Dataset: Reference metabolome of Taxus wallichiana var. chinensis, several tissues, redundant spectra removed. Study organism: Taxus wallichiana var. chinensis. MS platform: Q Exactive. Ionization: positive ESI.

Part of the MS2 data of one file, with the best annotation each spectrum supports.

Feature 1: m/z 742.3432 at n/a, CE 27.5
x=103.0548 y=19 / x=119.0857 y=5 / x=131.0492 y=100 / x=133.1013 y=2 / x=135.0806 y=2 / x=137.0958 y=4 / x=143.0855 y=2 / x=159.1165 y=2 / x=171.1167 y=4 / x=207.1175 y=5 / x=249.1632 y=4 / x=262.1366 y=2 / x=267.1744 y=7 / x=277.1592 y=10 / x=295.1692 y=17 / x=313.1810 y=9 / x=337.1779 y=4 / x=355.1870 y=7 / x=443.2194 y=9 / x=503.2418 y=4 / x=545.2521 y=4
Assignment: Likely formula C39H48O13 ([M+NH4]+, ion C39H52NO13+). Class: Prenol lipids. Estimated probability 0.99.

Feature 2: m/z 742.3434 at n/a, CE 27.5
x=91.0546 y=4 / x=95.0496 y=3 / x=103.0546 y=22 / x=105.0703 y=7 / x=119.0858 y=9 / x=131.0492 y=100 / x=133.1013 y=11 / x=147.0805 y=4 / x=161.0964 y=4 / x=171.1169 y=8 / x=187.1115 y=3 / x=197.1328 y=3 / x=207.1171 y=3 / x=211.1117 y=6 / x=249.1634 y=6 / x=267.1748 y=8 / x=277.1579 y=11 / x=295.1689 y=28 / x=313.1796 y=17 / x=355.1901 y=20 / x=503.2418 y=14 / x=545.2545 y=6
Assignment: Peaks explained: 355.1901 C22H27O4+, 295.1689 C20H23O2+, 131.0492 C9H7O+, 103.0546 C8H7+. Likely formula C39H48O13 ([M+NH4]+, ion C39H52NO13+). Estimated probability 0.99.

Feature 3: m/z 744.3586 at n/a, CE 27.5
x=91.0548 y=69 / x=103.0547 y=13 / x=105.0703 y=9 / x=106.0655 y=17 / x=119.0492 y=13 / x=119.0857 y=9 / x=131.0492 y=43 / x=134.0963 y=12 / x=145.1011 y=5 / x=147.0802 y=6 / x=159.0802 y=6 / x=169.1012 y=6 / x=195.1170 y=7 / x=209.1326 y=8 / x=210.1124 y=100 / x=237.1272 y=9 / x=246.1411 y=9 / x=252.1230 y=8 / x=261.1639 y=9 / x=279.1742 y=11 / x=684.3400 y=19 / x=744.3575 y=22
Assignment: Peaks explained: 684.3400 C37H50NO11+, 210.1124 C11H16NO3+, 131.0492 C9H7O+, 119.0492 C8H7O+, 106.0655 C7H8N+, 91.0548 C7H7+. Likely formula C39H53NO13 ([M+H]+, ion C39H54NO13+). Estimated probability 0.95.

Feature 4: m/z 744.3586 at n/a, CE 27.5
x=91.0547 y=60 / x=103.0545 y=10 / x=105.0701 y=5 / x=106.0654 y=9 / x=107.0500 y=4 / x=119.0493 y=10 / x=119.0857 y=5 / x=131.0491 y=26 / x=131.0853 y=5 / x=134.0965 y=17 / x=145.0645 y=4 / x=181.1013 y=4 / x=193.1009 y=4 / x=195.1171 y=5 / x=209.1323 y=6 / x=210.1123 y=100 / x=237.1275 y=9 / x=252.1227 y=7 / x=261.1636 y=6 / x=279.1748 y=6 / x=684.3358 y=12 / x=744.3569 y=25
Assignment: Likely formula C39H53NO13 ([M+H]+, ion C39H54NO13+). Estimated probability 0.95.

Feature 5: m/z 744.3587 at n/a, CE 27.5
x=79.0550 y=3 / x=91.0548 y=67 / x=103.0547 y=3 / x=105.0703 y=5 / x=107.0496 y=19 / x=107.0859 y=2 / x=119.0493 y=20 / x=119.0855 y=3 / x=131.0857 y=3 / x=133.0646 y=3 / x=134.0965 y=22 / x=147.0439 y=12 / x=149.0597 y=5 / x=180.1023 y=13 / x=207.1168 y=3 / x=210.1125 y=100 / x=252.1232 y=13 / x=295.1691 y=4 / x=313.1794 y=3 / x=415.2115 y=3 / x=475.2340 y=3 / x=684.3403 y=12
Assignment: Likely formula C39H53NO13 ([M+H]+, ion C39H54NO13+). Estimated probability 0.93.

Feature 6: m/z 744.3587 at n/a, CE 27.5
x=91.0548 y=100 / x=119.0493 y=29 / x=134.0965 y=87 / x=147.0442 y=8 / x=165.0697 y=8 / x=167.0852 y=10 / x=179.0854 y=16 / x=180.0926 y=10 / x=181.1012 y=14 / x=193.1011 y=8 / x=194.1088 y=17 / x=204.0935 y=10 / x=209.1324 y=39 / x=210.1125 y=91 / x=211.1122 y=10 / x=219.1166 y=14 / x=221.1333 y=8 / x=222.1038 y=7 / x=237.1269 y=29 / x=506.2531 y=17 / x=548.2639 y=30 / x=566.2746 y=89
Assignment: Fragments: 566.2746 C32H40NO8+, 210.1125 C11H16NO3+, 91.0548 C7H7+. Likely formula C39H53NO13 ([M+H]+, ion C39H54NO13+). Estimated probability 0.96.

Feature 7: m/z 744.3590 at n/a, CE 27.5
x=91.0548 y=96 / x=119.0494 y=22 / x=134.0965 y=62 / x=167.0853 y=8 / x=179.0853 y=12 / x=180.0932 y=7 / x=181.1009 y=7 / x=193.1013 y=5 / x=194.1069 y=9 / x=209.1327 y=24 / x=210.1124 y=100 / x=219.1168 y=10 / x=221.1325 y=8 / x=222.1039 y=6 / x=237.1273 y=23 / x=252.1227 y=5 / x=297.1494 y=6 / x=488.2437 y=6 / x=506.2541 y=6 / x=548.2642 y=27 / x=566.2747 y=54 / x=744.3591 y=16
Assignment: Assigned ions: 210.1124 C11H16NO3+, 134.0965 C9H12N+, 91.0548 C7H7+. Likely formula C39H53NO13 ([M+H]+, ion C39H54NO13+). Estimated probability 0.96.

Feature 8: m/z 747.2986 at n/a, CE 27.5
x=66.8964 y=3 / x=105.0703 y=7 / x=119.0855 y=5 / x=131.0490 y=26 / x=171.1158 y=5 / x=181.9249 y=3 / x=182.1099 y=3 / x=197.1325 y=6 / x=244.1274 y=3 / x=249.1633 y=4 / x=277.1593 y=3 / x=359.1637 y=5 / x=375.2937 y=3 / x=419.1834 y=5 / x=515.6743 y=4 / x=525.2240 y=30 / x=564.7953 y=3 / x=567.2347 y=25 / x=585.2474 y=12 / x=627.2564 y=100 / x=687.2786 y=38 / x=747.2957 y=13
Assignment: Peaks explained: 627.2564 C35H40NaO9+, 525.2240 C31H34NaO6+, 131.0490 C9H7O+. Likely formula C39H48O13 ([M+Na]+, ion C39H48NaO13+). Class: Prenol lipids. Estimated probability 0.99.

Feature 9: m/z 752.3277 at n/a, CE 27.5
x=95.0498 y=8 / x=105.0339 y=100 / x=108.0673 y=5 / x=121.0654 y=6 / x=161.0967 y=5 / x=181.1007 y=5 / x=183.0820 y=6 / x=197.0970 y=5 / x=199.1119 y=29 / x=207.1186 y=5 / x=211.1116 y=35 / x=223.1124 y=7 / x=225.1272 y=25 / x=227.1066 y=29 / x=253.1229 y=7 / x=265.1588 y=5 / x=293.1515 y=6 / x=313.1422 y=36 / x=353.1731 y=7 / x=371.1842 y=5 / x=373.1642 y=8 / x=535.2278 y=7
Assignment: Likely formula C40H46O13 ([M+NH4]+, ion C40H50NO13+). Class: Prenol lipids. Estimated probability 0.98.

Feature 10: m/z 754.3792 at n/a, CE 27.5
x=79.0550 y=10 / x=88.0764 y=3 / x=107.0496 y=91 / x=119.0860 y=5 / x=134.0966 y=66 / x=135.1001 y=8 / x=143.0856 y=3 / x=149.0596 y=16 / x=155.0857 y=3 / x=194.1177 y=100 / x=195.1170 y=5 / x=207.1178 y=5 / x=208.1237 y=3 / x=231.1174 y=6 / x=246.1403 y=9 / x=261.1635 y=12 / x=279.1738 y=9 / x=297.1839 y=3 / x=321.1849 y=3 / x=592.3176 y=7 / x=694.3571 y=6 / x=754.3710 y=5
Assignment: Fragment formulas: 194.1177 C11H16NO2+, 107.0496 C7H7O+. Likely formula C41H55NO12 ([M+H]+, ion C41H56NO12+). Class: Prenol lipids. Estimated probability 0.98.
Candidates for C41H55NO12 [M+H]+, with the chance of each: C=C1C(OC(=O)CC(c2ccccc2)N(C)C)CC(OC(C)=O)C2(C)C(OC(C)=O)C(OC(C)=O)C3=C(C)C(OC(C)=O)CC(C(OC(C)=O)C12)C3(C)C (in silico) (12%); none of these (88%)

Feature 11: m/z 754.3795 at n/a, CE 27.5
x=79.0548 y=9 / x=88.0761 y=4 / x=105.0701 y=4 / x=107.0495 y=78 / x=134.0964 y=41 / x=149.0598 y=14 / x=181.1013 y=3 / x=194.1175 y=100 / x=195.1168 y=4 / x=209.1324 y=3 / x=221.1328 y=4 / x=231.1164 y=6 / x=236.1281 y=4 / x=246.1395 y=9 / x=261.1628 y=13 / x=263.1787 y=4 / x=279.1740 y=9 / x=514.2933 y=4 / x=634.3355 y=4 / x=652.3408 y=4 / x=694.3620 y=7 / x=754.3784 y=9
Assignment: Fragment formulas: 194.1175 C11H16NO2+, 149.0598 C9H9O2+, 134.0964 C9H12N+, 107.0495 C7H7O+. Likely formula C41H55NO12 ([M+H]+, ion C41H56NO12+). Class: Prenol lipids. Estimated probability 0.98.
Candidates for C41H55NO12 [M+H]+, with the chance of each: C=C1C(OC(=O)CC(c2ccccc2)N(C)C)CC(OC(C)=O)C2(C)C(OC(C)=O)C(OC(C)=O)C3=C(C)C(OC(C)=O)CC(C(OC(C)=O)C12)C3(C)C (in silico) (12%); none of these (88%)

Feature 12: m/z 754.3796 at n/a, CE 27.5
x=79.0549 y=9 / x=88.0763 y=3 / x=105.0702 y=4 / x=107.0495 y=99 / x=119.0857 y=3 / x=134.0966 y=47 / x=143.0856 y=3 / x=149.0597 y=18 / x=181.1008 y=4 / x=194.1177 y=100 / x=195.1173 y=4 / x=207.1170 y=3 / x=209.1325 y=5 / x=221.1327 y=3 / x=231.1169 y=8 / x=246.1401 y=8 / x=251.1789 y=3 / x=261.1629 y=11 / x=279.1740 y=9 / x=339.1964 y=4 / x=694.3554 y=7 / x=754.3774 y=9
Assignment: Likely formula C41H55NO12 ([M+H]+, ion C41H56NO12+). Class: Prenol lipids. Estimated probability 0.98.
Candidates for C41H55NO12 [M+H]+, with the chance of each: C=C1C(OC(=O)CC(c2ccccc2)N(C)C)CC(OC(C)=O)C2(C)C(OC(C)=O)C(OC(C)=O)C3=C(C)C(OC(C)=O)CC(C(OC(C)=O)C12)C3(C)C (in silico) (12%); none of these (88%)

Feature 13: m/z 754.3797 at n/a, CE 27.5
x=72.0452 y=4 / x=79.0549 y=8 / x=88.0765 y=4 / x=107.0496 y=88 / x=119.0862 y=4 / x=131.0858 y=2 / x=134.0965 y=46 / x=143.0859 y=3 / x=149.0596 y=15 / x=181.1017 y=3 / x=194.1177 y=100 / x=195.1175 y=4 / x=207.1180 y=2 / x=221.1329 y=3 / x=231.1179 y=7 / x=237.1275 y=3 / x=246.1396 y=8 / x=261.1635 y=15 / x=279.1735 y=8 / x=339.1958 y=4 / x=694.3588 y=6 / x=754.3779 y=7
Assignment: Likely formula C41H55NO12 ([M+H]+, ion C41H56NO12+). Class: Prenol lipids. Estimated probability 0.98.
Candidates for C41H55NO12 [M+H]+, with the chance of each: C=C1C(OC(=O)CC(c2ccccc2)N(C)C)CC(OC(C)=O)C2(C)C(OC(C)=O)C(OC(C)=O)C3=C(C)C(OC(C)=O)CC(C(OC(C)=O)C12)C3(C)C (in silico) (12%); none of these (88%)

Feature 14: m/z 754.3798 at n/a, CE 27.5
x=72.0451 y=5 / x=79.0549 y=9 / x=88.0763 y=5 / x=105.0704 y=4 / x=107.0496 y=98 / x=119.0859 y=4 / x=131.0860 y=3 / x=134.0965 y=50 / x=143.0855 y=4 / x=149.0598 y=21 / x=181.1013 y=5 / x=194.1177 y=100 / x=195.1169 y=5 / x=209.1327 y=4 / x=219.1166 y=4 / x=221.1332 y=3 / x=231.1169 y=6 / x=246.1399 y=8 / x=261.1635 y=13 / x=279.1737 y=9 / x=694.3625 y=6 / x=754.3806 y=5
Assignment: Likely formula C41H55NO12 ([M+H]+, ion C41H56NO12+). Estimated probability 0.98.
Candidates for C41H55NO12 [M+H]+, with the chance of each: C=C1C(OC(=O)CC(c2ccccc2)N(C)C)CC(OC(C)=O)C2(C)C(OC(C)=O)C(OC(C)=O)C3=C(C)C(OC(C)=O)CC(C(OC(C)=O)C12)C3(C)C (in silico) (12%); none of these (88%)

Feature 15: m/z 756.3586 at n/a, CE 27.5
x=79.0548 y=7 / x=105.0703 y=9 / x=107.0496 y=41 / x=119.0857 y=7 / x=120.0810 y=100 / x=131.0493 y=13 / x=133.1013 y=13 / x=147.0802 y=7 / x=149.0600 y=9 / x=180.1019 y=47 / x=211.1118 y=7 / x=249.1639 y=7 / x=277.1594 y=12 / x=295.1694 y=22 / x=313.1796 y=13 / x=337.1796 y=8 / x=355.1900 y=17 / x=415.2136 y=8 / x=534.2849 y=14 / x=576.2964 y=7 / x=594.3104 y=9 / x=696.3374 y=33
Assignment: Main product ions: 696.3374 C38H50NO11+, 180.1019 C10H14NO2+, 120.0810 C8H10N+, 107.0496 C7H7O+. Likely formula C40H53NO13 ([M+H]+, ion C40H54NO13+). Estimated probability 0.98.

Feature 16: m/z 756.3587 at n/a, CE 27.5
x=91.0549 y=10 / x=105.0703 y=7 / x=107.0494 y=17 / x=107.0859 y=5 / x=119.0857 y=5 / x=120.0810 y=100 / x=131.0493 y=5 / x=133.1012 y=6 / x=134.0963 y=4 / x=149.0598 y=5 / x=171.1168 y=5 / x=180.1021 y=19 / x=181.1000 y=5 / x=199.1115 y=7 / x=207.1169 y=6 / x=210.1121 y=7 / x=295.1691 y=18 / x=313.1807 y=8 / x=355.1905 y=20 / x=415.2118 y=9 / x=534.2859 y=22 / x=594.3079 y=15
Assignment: Likely formula C40H53NO13 ([M+H]+, ion C40H54NO13+). Class: Prenol lipids. Estimated probability 0.96.

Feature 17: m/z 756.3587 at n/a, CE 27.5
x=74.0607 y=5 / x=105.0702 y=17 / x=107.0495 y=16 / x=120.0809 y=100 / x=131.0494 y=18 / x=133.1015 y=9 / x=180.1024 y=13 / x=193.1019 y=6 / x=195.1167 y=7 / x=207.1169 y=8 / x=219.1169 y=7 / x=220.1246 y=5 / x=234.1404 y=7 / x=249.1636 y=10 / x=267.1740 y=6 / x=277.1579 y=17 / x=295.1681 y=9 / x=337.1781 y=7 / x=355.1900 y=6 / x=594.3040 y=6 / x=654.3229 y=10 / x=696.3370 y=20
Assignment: Likely formula C40H53NO13 ([M+H]+, ion C40H54NO13+). Class: Prenol lipids. Estimated probability 0.96.

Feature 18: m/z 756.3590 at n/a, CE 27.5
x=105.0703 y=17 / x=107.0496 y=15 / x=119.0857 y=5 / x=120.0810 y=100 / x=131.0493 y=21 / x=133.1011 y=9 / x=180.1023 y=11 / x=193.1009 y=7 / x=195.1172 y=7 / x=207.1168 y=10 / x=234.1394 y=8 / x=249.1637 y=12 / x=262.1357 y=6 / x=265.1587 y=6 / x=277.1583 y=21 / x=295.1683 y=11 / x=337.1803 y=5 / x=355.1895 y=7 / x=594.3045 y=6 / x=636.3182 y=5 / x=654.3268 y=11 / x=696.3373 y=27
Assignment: Likely formula C40H53NO13 ([M+H]+, ion C40H54NO13+). Estimated probability 0.97.

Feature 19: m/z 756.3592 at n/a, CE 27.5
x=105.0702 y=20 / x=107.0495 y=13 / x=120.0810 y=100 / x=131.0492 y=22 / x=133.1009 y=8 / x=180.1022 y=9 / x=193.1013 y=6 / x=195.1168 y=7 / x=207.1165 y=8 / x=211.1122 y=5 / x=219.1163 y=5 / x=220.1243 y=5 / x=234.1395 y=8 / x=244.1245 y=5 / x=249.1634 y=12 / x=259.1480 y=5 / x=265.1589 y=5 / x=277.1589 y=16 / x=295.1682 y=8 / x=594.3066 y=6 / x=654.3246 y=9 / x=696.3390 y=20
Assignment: Likely formula C40H53NO13 ([M+H]+, ion C40H54NO13+). Estimated probability 0.96.

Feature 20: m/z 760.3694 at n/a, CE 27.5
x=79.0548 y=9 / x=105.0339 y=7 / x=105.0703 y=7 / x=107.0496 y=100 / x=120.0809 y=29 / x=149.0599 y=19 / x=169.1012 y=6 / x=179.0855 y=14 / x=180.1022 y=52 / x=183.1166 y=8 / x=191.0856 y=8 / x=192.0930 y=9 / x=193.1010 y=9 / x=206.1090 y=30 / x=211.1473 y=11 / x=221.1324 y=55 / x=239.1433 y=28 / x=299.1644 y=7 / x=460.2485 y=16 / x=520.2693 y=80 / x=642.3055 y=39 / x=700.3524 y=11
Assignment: Likely formula C43H53NO11 ([M+H]+, ion C43H54NO11+). Class: Prenol lipids. Estimated probability 0.95.
Candidates for C43H53NO11 [M+H]+, with the chance of each: C=C1C(OC(=O)CC(NC)c2ccccc2)CC(OC(C)=O)C2(C)C1CC1(C(C)(C)O)CC(OC(C)=O)C(C)=C1C(OC(=O)c1ccccc1)C2OC(C)=O (20%); none of these (80%)
